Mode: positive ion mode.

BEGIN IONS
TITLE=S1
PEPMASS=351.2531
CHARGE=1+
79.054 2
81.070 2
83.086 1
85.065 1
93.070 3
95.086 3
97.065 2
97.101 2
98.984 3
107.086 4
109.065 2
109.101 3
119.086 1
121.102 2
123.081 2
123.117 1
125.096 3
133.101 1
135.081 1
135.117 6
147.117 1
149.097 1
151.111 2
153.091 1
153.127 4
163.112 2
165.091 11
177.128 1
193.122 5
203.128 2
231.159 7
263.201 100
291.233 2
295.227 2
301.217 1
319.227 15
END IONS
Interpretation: C21H35O4+; most likely C21H34O4 as [M+H]+. No structure assigned. Observed at 676 s.
Peak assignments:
  m/z 135.117 C10H15+
  m/z 153.127 C10H17O+
  m/z 165.091 C10H13O2+
  m/z 193.122 C12H17O2+
  m/z 231.159 C12H23O4+
  m/z 263.201 C17H27O2+ (C4H8O2 lost)
  m/z 319.227 C20H31O3+ (CH4O lost)

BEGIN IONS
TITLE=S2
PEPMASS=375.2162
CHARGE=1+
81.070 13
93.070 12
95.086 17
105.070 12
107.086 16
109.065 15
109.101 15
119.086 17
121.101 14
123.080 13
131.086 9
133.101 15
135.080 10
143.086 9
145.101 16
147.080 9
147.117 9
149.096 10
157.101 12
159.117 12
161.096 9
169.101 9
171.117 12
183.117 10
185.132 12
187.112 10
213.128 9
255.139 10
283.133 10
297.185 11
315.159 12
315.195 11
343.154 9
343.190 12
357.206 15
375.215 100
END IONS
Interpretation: The ion is C22H31O5+. Observed at 596 s.
Peak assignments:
  m/z 81.070 C6H9+
  m/z 93.070 C7H9+
  m/z 95.086 C7H11+
  m/z 105.070 C8H9+
  m/z 107.086 C8H11+
  m/z 109.065 C7H9O+
  m/z 109.101 C8H13+
  m/z 119.086 C9H11+
  m/z 131.086 C10H11+
  m/z 133.101 C10H13+
  m/z 135.080 C9H11O+
  m/z 143.086 C11H11+
  m/z 145.101 C11H13+
  m/z 147.080 C10H11O+
  m/z 147.117 C11H15+
  m/z 149.096 C10H13O+
  m/z 157.101 C12H13+
  m/z 159.117 C12H15+
  m/z 161.096 C11H13O+
  m/z 169.101 C13H13+
  m/z 171.117 C13H15+
  m/z 183.117 C14H15+
  m/z 185.132 C14H17+
  m/z 187.112 C13H15O+
  m/z 213.128 C15H17O+
  m/z 255.139 C17H19O2+
  m/z 297.185 C20H25O2+ (C2H6O3 lost)
  m/z 315.159 C19H23O4+ (C3H8O lost)
  m/z 315.195 C20H27O3+ (C2H4O2 lost)
  m/z 343.190 C21H27O4+ (CH4O lost)
  m/z 357.206 C22H29O4+ (H2O lost)
  m/z 375.215 C22H31O5+ precursor

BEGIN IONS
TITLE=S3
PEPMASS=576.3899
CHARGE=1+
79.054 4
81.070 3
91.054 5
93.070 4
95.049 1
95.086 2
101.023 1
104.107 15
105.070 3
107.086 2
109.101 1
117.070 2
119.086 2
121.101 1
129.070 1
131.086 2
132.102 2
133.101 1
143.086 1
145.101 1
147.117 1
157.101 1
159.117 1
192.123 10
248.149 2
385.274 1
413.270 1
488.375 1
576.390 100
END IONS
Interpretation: The ion is C33H54NO7+. Observed at 647 s.
Peak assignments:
  m/z 79.054 C6H7+
  m/z 81.070 C6H9+
  m/z 91.054 C7H7+
  m/z 93.070 C7H9+
  m/z 95.049 C6H7O+
  m/z 95.086 C7H11+
  m/z 104.107 C5H14NO+
  m/z 105.070 C8H9+
  m/z 107.086 C8H11+
  m/z 109.101 C8H13+
  m/z 117.070 C9H9+
  m/z 119.086 C9H11+
  m/z 129.070 C10H9+
  m/z 131.086 C10H11+
  m/z 132.102 C6H14NO2+
  m/z 133.101 C10H13+
  m/z 143.086 C11H11+
  m/z 145.101 C11H13+
  m/z 147.117 C11H15+
  m/z 157.101 C12H13+
  m/z 159.117 C12H15+
  m/z 192.123 C8H18NO4+
  m/z 248.149 C11H22NO5+
  m/z 385.274 C25H37O3+
  m/z 413.270 C26H37O4+
  m/z 576.390 C33H54NO7+ precursor

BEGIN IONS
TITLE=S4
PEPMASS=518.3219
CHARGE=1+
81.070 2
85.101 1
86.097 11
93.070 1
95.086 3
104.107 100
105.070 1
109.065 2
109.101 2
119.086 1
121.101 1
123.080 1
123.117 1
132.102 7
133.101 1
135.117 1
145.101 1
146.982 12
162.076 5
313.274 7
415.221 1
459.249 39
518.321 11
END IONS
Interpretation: C24H50NO7P, seen as [M+Na]+: LPC 16:0. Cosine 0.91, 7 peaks. Observed at 620 s.
Peak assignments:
  m/z 81.070 C6H9+
  m/z 85.101 C6H13+
  m/z 86.097 C5H12N+
  m/z 95.086 C7H11+
  m/z 104.107 C5H14NO+
  m/z 109.101 C8H13+
  m/z 146.982 C2H5NaO4P+
  m/z 313.274 C19H37O3+
  m/z 459.249 C21H41NaO7P+ (C3H9N lost)
  m/z 518.321 C24H50NNaO7P+ precursor

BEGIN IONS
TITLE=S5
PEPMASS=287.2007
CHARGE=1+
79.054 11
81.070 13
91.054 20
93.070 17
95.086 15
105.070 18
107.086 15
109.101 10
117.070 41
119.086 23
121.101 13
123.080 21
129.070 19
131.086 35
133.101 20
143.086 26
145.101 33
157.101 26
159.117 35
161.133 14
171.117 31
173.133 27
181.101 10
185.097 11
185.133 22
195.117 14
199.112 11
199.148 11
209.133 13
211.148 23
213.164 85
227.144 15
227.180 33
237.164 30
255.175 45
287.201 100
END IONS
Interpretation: The ion is C19H27O2+. Observed at 639 s.
Peak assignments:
  m/z 79.054 C6H7+
  m/z 81.070 C6H9+
  m/z 91.054 C7H7+
  m/z 93.070 C7H9+
  m/z 95.086 C7H11+
  m/z 105.070 C8H9+
  m/z 107.086 C8H11+
  m/z 109.101 C8H13+
  m/z 117.070 C9H9+
  m/z 119.086 C9H11+
  m/z 129.070 C10H9+
  m/z 131.086 C10H11+
  m/z 133.101 C10H13+
  m/z 143.086 C11H11+
  m/z 145.101 C11H13+
  m/z 157.101 C12H13+
  m/z 159.117 C12H15+
  m/z 161.133 C12H17+
  m/z 171.117 C13H15+
  m/z 173.133 C13H17+
  m/z 185.097 C13H13O+
  m/z 185.133 C14H17+
  m/z 199.112 C14H15O+ (C5H12O lost)
  m/z 199.148 C15H19+ (C4H8O2 lost)
  m/z 209.133 C16H17+ (C3H10O2 lost)
  m/z 211.148 C16H19+ (C3H8O2 lost)
  m/z 213.164 C16H21+ (C3H6O2 lost)
  m/z 227.180 C17H23+ (C2H4O2 lost)
  m/z 237.164 C18H21+ (CH6O2 lost)
  m/z 255.175 C18H23O+ (CH4O lost)
  m/z 287.201 C19H27O2+ precursor

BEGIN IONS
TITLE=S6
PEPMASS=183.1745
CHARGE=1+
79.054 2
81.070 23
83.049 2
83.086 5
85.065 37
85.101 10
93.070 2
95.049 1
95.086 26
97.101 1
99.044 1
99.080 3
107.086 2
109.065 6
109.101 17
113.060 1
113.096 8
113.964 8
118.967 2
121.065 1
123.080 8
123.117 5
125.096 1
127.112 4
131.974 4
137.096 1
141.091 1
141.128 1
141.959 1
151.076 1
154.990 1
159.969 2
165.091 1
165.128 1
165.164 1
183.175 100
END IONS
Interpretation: C12H23O+; most likely C12H22O as [M+H]+. No structure assigned. Observed at 648 s.
Peak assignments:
  m/z 79.054 C6H7+
  m/z 81.070 C6H9+
  m/z 83.049 C5H7O+
  m/z 83.086 C6H11+
  m/z 85.065 C5H9O+ (C7H14 lost)
  m/z 85.101 C6H13+ (C6H10O lost)
  m/z 93.070 C7H9+ (C5H14O lost)
  m/z 95.086 C7H11+ (C5H12O lost)
  m/z 99.080 C6H11O+ (C6H12 lost)
  m/z 109.101 C8H13+ (C4H10O lost)
  m/z 113.096 C7H13O+ (C5H10 lost)
  m/z 123.117 C9H15+ (C3H8O lost)
  m/z 127.112 C8H15O+ (C4H8 lost)
  m/z 183.175 C12H23O+ precursor
Possible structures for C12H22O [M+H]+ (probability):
  2-methylundec-2-en-4-one, CCCCCCCC(=O)C=C(C)C (0.18)
  3-methylundec-2-en-4-one, CC=C(C)C(=O)CCCCCCC (0.04)
  not listed (0.78)

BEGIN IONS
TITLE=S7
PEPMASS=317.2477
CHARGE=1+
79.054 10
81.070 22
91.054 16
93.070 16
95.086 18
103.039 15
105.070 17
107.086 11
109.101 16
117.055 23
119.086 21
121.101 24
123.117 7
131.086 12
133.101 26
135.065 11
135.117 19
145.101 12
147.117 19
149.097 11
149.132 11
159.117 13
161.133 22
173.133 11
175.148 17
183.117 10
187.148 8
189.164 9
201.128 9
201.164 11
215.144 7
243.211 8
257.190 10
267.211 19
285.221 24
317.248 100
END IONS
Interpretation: The ion is C21H33O2+. Observed at 679 s.
Peak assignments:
  m/z 79.054 C6H7+
  m/z 81.070 C6H9+
  m/z 91.054 C7H7+
  m/z 93.070 C7H9+
  m/z 95.086 C7H11+
  m/z 105.070 C8H9+
  m/z 107.086 C8H11+
  m/z 109.101 C8H13+
  m/z 119.086 C9H11+
  m/z 123.117 C9H15+
  m/z 131.086 C10H11+
  m/z 133.101 C10H13+
  m/z 135.117 C10H15+
  m/z 145.101 C11H13+
  m/z 147.117 C11H15+
  m/z 149.097 C10H13O+
  m/z 149.132 C11H17+
  m/z 159.117 C12H15+
  m/z 161.133 C12H17+
  m/z 173.133 C13H17+
  m/z 175.148 C13H19+
  m/z 187.148 C14H19+
  m/z 189.164 C14H21+
  m/z 201.128 C14H17O+
  m/z 201.164 C15H21+
  m/z 215.144 C15H19O+
  m/z 243.211 C18H27+ (C3H6O2 lost)
  m/z 257.190 C18H25O+ (C3H8O lost)
  m/z 267.211 C20H27+ (CH6O2 lost)
  m/z 285.221 C20H29O+ (CH4O lost)
  m/z 317.248 C21H33O2+ precursor

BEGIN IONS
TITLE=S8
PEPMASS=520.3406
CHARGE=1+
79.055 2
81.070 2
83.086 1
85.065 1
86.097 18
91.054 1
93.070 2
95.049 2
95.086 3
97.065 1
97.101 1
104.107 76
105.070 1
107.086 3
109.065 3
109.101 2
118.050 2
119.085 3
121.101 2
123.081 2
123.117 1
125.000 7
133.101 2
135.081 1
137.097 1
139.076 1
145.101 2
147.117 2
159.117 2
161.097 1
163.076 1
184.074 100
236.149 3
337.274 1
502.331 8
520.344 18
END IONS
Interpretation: Fragments are those of a lysophosphatidylcholine. Mass fits LPC 18:2, C26H50NO7P, as [M+H]+. The chain is known only by its carbons and double bonds. Observed at 603 s.
Peak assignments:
  m/z 86.097 C5H12N+
  m/z 104.107 C5H14NO+
  m/z 125.000 C2H6O4P+
  m/z 184.074 C5H15NO4P+
  m/z 502.331 C26H49NO6P+ (H2O lost)
  m/z 520.344 C26H51NO7P+ precursor

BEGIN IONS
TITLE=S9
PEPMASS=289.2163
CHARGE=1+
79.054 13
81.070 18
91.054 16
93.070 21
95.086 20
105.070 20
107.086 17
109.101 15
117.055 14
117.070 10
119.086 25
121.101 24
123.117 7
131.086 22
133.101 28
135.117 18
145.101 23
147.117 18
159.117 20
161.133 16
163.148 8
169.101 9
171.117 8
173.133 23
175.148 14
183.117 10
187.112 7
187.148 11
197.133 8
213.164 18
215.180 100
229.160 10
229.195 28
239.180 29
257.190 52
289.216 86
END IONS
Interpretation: The ion is C19H29O2+. Observed at 665 s.
Peak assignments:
  m/z 79.054 C6H7+
  m/z 81.070 C6H9+
  m/z 91.054 C7H7+
  m/z 93.070 C7H9+
  m/z 95.086 C7H11+
  m/z 105.070 C8H9+
  m/z 107.086 C8H11+
  m/z 109.101 C8H13+
  m/z 117.070 C9H9+
  m/z 119.086 C9H11+
  m/z 123.117 C9H15+
  m/z 131.086 C10H11+
  m/z 133.101 C10H13+
  m/z 135.117 C10H15+
  m/z 145.101 C11H13+
  m/z 147.117 C11H15+
  m/z 159.117 C12H15+
  m/z 161.133 C12H17+
  m/z 163.148 C12H19+
  m/z 171.117 C13H15+
  m/z 173.133 C13H17+
  m/z 175.148 C13H19+
  m/z 187.112 C13H15O+
  m/z 187.148 C14H19+
  m/z 213.164 C16H21+ (C3H8O2 lost)
  m/z 215.180 C16H23+ (C3H6O2 lost)
  m/z 229.160 C16H21O+ (C3H8O lost)
  m/z 229.195 C17H25+ (C2H4O2 lost)
  m/z 239.180 C18H23+ (CH6O2 lost)
  m/z 257.190 C18H25O+ (CH4O lost)
  m/z 289.216 C19H29O2+ precursor

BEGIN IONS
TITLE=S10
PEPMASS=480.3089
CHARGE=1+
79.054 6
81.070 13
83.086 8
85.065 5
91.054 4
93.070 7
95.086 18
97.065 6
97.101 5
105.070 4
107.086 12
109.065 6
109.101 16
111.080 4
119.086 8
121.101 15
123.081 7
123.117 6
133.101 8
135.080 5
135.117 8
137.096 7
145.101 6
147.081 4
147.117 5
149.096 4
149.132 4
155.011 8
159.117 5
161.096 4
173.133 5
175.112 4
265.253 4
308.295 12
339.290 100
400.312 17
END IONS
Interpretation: Fragments are those of a lysophosphatidylethanolamine. Mass fits LPE 18:1, C23H46NO7P, as [M+H]+. The chain is known only by its carbons and double bonds. Observed at 620 s.
Peak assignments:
  m/z 79.054 C6H7+
  m/z 81.070 C6H9+
  m/z 83.086 C6H11+
  m/z 85.065 C5H9O+
  m/z 91.054 C7H7+
  m/z 93.070 C7H9+
  m/z 95.086 C7H11+
  m/z 97.065 C6H9O+
  m/z 97.101 C7H13+
  m/z 105.070 C8H9+
  m/z 107.086 C8H11+
  m/z 109.065 C7H9O+
  m/z 109.101 C8H13+
  m/z 119.086 C9H11+
  m/z 123.117 C9H15+
  m/z 133.101 C10H13+
  m/z 135.080 C9H11O+
  m/z 135.117 C10H15+
  m/z 137.096 C9H13O+
  m/z 145.101 C11H13+
  m/z 147.081 C10H11O+
  m/z 147.117 C11H15+
  m/z 149.096 C10H13O+
  m/z 155.011 C3H8O5P+
  m/z 159.117 C12H15+
  m/z 173.133 C13H17+
  m/z 308.295 C20H38NO+
  m/z 339.290 C21H39O3+

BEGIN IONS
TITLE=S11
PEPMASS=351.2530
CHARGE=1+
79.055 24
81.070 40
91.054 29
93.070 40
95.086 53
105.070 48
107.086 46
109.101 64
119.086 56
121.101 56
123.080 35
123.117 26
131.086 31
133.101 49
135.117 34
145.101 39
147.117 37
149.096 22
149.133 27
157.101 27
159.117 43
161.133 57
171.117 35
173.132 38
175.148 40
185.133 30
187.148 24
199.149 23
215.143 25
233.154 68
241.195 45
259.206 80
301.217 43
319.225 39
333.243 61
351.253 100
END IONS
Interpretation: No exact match. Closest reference: 5-[5-(acetyloxymethyl)-1,2,4a-trimethyl-7-oxo-3,4,8,8a-tetrahydro-2H-naphthalen-1-yl]-3-methylpentanoic acid, CC(=O)OCC1=CC(=O)CC2C1(C)CCC(C)C2(C)CCC(C)CC(=O)O ([M+H]+ 379.2479), shifted by -27.9949 (-CO). Formula C21H34O4, [M+H]+. Treat the relationship as a lead only. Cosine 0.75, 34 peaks. Observed at 631 s.
Peak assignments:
  m/z 81.070 C6H9+
  m/z 93.070 C7H9+
  m/z 95.086 C7H11+
  m/z 105.070 C8H9+
  m/z 107.086 C8H11+
  m/z 109.101 C8H13+
  m/z 119.086 C9H11+
  m/z 123.117 C9H15+
  m/z 131.086 C10H11+
  m/z 133.101 C10H13+
  m/z 135.117 C10H15+
  m/z 145.101 C11H13+
  m/z 147.117 C11H15+
  m/z 149.096 C10H13O+
  m/z 149.133 C11H17+
  m/z 157.101 C12H13+
  m/z 159.117 C12H15+
  m/z 161.133 C12H17+
  m/z 171.117 C13H15+
  m/z 173.132 C13H17+
  m/z 175.148 C13H19+
  m/z 185.133 C14H17+
  m/z 187.148 C14H19+
  m/z 241.195 C18H25+
  m/z 259.206 C18H27O+ (C3H8O3 lost)
  m/z 301.217 C20H29O2+ (CH6O2 lost)
  m/z 351.253 C21H35O4+ precursor

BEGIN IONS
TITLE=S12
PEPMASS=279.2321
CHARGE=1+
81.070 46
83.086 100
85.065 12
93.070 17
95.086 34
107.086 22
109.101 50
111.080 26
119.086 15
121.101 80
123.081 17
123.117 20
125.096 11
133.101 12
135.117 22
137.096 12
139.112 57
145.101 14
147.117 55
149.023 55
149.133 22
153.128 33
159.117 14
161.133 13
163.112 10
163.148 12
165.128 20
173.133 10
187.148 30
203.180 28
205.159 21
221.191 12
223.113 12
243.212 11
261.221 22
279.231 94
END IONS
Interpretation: The ion is C18H31O2+. May be an in-source fragment. Observed at 647 s.
Peak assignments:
  m/z 81.070 C6H9+
  m/z 83.086 C6H11+
  m/z 85.065 C5H9O+
  m/z 93.070 C7H9+
  m/z 95.086 C7H11+
  m/z 107.086 C8H11+
  m/z 109.101 C8H13+
  m/z 111.080 C7H11O+
  m/z 119.086 C9H11+
  m/z 123.117 C9H15+
  m/z 125.096 C8H13O+
  m/z 133.101 C10H13+
  m/z 135.117 C10H15+
  m/z 137.096 C9H13O+
  m/z 139.112 C9H15O+
  m/z 145.101 C11H13+
  m/z 147.117 C11H15+
  m/z 149.133 C11H17+
  m/z 153.128 C10H17O+
  m/z 161.133 C12H17+
  m/z 163.112 C11H15O+
  m/z 163.148 C12H19+
  m/z 165.128 C11H17O+
  m/z 203.180 C15H23+ (C3H8O2 lost)
  m/z 205.159 C14H21O+ (C4H10O lost)
  m/z 221.191 C15H25O+ (C3H6O lost)
  m/z 243.212 C18H27+ (2 H2O lost)
  m/z 261.221 C18H29O+ (H2O lost)
  m/z 279.231 C18H31O2+ precursor

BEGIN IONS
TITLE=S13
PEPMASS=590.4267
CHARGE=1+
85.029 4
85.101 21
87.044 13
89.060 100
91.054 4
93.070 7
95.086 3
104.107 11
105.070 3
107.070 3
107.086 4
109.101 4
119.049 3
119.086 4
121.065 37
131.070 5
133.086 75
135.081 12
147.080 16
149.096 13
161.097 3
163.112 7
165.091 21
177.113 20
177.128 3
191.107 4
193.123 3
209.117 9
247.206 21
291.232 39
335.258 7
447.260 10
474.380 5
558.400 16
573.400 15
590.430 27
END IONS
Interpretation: The ion is C31H60NO9+. Class: Phenol ethers. Observed at 643 s.
Peak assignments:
  m/z 85.101 C6H13+
  m/z 87.044 C4H7O2+
  m/z 91.054 C7H7+
  m/z 93.070 C7H9+
  m/z 119.086 C9H11+
  m/z 121.065 C8H9O+
  m/z 131.070 C6H11O3+
  m/z 135.081 C9H11O+
  m/z 147.080 C10H11O+
  m/z 149.096 C10H13O+
  m/z 163.112 C11H15O+
  m/z 165.091 C10H13O2+
  m/z 191.107 C12H15O2+
  m/z 209.117 C12H17O3+
  m/z 247.206 C17H27O+
  m/z 291.232 C19H31O2+
  m/z 447.260 C22H39O9+
  m/z 474.380 C26H52NO6+
  m/z 558.400 C30H56NO8+ (CH4O lost)
  m/z 573.400 C31H57O9+ (NH3 lost)
  m/z 590.430 C31H60NO9+ precursor

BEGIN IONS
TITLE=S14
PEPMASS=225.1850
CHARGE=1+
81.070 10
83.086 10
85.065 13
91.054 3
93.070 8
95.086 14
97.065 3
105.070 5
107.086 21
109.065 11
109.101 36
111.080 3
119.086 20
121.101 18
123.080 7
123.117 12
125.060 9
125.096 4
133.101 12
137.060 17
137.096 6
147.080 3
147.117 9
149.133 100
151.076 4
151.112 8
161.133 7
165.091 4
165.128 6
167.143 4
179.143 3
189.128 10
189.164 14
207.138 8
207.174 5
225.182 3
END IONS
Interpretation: The ion is C14H25O2+. Observed at 575 s.
Peak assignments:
  m/z 81.070 C6H9+
  m/z 83.086 C6H11+
  m/z 85.065 C5H9O+
  m/z 93.070 C7H9+
  m/z 95.086 C7H11+
  m/z 105.070 C8H9+
  m/z 107.086 C8H11+
  m/z 109.065 C7H9O+
  m/z 109.101 C8H13+
  m/z 119.086 C9H11+
  m/z 123.117 C9H15+
  m/z 125.060 C7H9O2+
  m/z 125.096 C8H13O+
  m/z 137.096 C9H13O+ (C5H12O lost)
  m/z 147.117 C11H15+ (C3H10O2 lost)
  m/z 149.133 C11H17+ (C3H8O2 lost)
  m/z 151.112 C10H15O+ (C4H10O lost)
  m/z 161.133 C12H17+ (C2H8O2 lost)
  m/z 165.128 C11H17O+ (C3H8O lost)
  m/z 167.143 C11H19O+ (C3H6O lost)
  m/z 189.164 C14H21+ (2 H2O lost)
  m/z 207.174 C14H23O+ (H2O lost)

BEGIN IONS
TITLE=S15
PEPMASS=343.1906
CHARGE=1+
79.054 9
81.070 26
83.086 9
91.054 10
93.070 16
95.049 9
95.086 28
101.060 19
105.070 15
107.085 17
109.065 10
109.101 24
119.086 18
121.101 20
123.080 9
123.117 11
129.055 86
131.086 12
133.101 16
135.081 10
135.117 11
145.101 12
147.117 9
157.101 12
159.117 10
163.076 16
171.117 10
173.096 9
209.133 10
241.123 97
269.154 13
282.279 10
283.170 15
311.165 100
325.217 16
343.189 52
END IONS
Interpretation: The ion is C21H27O4+. Observed at 631 s.
Peak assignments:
  m/z 79.054 C6H7+
  m/z 81.070 C6H9+
  m/z 83.086 C6H11+
  m/z 91.054 C7H7+
  m/z 93.070 C7H9+
  m/z 95.049 C6H7O+
  m/z 95.086 C7H11+
  m/z 101.060 C5H9O2+
  m/z 105.070 C8H9+
  m/z 107.085 C8H11+
  m/z 109.065 C7H9O+
  m/z 109.101 C8H13+
  m/z 119.086 C9H11+
  m/z 123.117 C9H15+
  m/z 129.055 C6H9O3+
  m/z 131.086 C10H11+
  m/z 133.101 C10H13+
  m/z 135.081 C9H11O+
  m/z 135.117 C10H15+
  m/z 145.101 C11H13+
  m/z 147.117 C11H15+
  m/z 157.101 C12H13+
  m/z 159.117 C12H15+
  m/z 163.076 C10H11O2+
  m/z 171.117 C13H15+
  m/z 173.096 C12H13O+
  m/z 209.133 C16H17+
  m/z 241.123 C16H17O2+
  m/z 269.154 C18H21O2+ (C3H6O2 lost)
  m/z 283.170 C19H23O2+ (C2H4O2 lost)
  m/z 311.165 C20H23O3+ (CH4O lost)
  m/z 343.189 C21H27O4+ precursor

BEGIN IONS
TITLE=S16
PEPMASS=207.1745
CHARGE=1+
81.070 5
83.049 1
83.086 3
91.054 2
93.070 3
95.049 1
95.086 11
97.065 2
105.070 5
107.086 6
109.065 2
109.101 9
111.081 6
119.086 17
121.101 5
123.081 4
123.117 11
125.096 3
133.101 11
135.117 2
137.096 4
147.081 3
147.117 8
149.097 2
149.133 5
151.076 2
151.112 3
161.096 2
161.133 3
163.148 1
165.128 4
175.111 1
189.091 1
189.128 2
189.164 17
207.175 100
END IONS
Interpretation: The ion is C14H23O+. Observed at 613 s.
Peak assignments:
  m/z 81.070 C6H9+
  m/z 83.049 C5H7O+
  m/z 83.086 C6H11+
  m/z 91.054 C7H7+
  m/z 93.070 C7H9+
  m/z 95.049 C6H7O+
  m/z 95.086 C7H11+
  m/z 97.065 C6H9O+
  m/z 105.070 C8H9+
  m/z 107.086 C8H11+
  m/z 109.065 C7H9O+ (C7H14 lost)
  m/z 109.101 C8H13+ (C6H10O lost)
  m/z 111.081 C7H11O+ (C7H12 lost)
  m/z 119.086 C9H11+ (C5H12O lost)
  m/z 123.117 C9H15+ (C5H8O lost)
  m/z 125.096 C8H13O+ (C6H10 lost)
  m/z 133.101 C10H13+ (C4H10O lost)
  m/z 135.117 C10H15+ (C4H8O lost)
  m/z 137.096 C9H13O+ (C5H10 lost)
  m/z 147.117 C11H15+ (C3H8O lost)
  m/z 149.097 C10H13O+ (C4H10 lost)
  m/z 149.133 C11H17+ (C3H6O lost)
  m/z 151.112 C10H15O+ (C4H8 lost)
  m/z 161.133 C12H17+ (C2H6O lost)
  m/z 163.148 C12H19+ (C2H4O lost)
  m/z 165.128 C11H17O+ (C3H6 lost)
  m/z 189.164 C14H21+ (H2O lost)
  m/z 207.175 C14H23O+ precursor

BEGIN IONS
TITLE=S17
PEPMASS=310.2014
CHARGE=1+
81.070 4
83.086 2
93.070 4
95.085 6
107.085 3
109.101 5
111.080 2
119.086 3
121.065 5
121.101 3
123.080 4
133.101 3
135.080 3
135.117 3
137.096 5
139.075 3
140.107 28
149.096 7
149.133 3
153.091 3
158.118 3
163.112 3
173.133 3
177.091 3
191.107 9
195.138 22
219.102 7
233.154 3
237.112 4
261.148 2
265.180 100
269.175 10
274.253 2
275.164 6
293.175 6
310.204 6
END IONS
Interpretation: The ion is C17H28NO4+. Observed at 588 s.
Peak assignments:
  m/z 81.070 C6H9+
  m/z 93.070 C7H9+
  m/z 95.085 C7H11+
  m/z 109.101 C8H13+
  m/z 121.065 C8H9O+
  m/z 137.096 C9H13O+
  m/z 149.096 C10H13O+
  m/z 191.107 C12H15O2+
  m/z 195.138 C12H19O2+
  m/z 237.112 C13H17O4+ (C4H11N lost)
  m/z 265.180 C16H25O3+ (CH3NO lost)
  m/z 269.175 C15H25O4+ (C2H3N lost)
  m/z 275.164 C17H23O3+ (H2O + NH3 lost)
  m/z 293.175 C17H25O4+ (NH3 lost)
  m/z 310.204 C17H28NO4+ precursor

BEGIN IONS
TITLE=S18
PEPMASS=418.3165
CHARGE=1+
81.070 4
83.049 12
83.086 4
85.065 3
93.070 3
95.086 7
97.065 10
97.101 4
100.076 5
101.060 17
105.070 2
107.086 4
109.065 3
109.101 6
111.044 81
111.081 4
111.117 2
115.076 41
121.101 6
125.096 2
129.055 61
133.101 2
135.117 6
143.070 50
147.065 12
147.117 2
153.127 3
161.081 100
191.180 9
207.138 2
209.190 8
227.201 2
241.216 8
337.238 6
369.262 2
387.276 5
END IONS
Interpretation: C22H44NO6+; most likely C22H40O6 as [M+NH4]+. No structure assigned. Class: Fatty Acyls. Observed at 667 s.
Peak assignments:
  m/z 81.070 C6H9+
  m/z 83.049 C5H7O+
  m/z 83.086 C6H11+
  m/z 95.086 C7H11+
  m/z 97.065 C6H9O+
  m/z 97.101 C7H13+
  m/z 101.060 C5H9O2+
  m/z 107.086 C8H11+
  m/z 109.101 C8H13+
  m/z 111.044 C6H7O2+
  m/z 115.076 C6H11O2+
  m/z 129.055 C6H9O3+
  m/z 135.117 C10H15+
  m/z 143.070 C7H11O3+
  m/z 147.065 C6H11O4+
  m/z 161.081 C7H13O4+
  m/z 191.180 C14H23+
  m/z 209.190 C14H25O+
  m/z 241.216 C15H29O2+
  m/z 337.238 C20H33O4+ (C2H11NO2 lost)

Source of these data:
Source given for the study: environmental samples
Acquired on: Q Exactive
Preparation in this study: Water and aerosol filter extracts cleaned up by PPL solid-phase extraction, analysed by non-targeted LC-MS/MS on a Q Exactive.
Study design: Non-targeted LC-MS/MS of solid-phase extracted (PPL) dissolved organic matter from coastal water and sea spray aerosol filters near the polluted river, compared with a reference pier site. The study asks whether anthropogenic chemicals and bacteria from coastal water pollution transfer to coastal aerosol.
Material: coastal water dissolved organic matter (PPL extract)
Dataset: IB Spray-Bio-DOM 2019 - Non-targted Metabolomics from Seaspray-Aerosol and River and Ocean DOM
